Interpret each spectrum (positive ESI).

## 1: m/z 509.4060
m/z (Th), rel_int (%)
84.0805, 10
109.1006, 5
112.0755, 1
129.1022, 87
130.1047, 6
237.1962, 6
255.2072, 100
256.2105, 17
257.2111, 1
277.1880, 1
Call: Composition C28H53N4O4+; not identified further. Class: Carboxylic acids and derivatives. Elutes at 3.3 min.
Peak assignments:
m/z 84.0805 C5H10N+
m/z 109.1006 C8H13+
m/z 129.1022 C6H13N2O+
m/z 237.1962 C14H25N2O+
m/z 255.2072 C14H27N2O2+

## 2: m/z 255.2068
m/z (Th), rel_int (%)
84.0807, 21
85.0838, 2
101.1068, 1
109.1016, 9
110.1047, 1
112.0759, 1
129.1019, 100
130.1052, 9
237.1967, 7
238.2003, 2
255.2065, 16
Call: Composition C14H27N2O2+; not identified further. Class: Carboxylic acids and derivatives. Elutes at 3.2 min.
Peak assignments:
m/z 84.0807 C5H10N+
m/z 109.1016 C8H13+
m/z 129.1019 C6H13N2O+
m/z 237.1967 C14H25N2O+ loss of H2O
m/z 255.2065 precursor

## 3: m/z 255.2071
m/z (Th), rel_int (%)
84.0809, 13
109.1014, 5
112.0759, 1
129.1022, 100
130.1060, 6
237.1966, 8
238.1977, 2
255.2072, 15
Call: Composition C14H27N2O2+; not identified further. Class: Carboxylic acids and derivatives. Elutes at 3.3 min.
Peak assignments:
m/z 84.0809 C5H10N+
m/z 109.1014 C8H13+
m/z 129.1022 C6H13N2O+
m/z 237.1966 C14H25N2O+ loss of H2O
m/z 255.2072 precursor

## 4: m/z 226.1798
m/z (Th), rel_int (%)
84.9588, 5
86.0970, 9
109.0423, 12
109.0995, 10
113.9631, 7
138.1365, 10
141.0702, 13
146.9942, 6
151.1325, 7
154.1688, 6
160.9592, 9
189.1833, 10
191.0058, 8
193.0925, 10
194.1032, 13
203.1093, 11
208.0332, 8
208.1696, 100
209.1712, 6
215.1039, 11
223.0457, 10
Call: Composition C13H24NO2+; not identified further. Elutes at 3.3 min.
Peak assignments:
m/z 86.0970 C5H12N+
m/z 208.1696 C13H22NO+ loss of H2O

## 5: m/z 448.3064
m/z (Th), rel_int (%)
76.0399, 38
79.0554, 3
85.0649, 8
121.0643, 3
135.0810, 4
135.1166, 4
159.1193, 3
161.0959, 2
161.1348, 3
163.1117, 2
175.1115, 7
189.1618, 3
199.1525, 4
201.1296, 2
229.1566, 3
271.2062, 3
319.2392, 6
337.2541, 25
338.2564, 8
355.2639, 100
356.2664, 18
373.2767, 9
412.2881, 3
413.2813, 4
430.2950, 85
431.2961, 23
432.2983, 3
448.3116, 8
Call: C26H42NO5+; most likely C26H41NO5 as [M+H]+. No structure assigned. Class: Steroids and steroid derivatives. Elutes at 3.3 min.
Peak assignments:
m/z 76.0399 C2H6NO2+
m/z 85.0649 C5H9O+
m/z 175.1115 C12H15O+
m/z 337.2541 C24H33O+
m/z 355.2639 C24H35O2+ loss of C2H7NO3
m/z 430.2950 C26H40NO4+ loss of H2O
Ranked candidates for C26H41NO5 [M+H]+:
0.13 7-oxo-glycolithocholate, CC(CCC(=O)NCC(=O)O)C1CCC2C3C(=O)CC4CC(O)CCC4(C)C3CCC12C
0.04 CC(CCC(=O)NCC(=O)O)C1CCC2C3CC(=O)C4CC(O)CCC4(C)C3CCC12C (in silico)
0.83 not listed

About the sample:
Study organism: Homo sapiens
Acquired on: maXis
Strain: Prevotella amnii CRIS 21A-A
Setting: anaerobic
Medium: reinforced clostridial medium
Extract: SPE, 100% methanol elution
Method: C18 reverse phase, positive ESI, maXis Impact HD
Material: culture supernatant
Project: HMP cultures full set
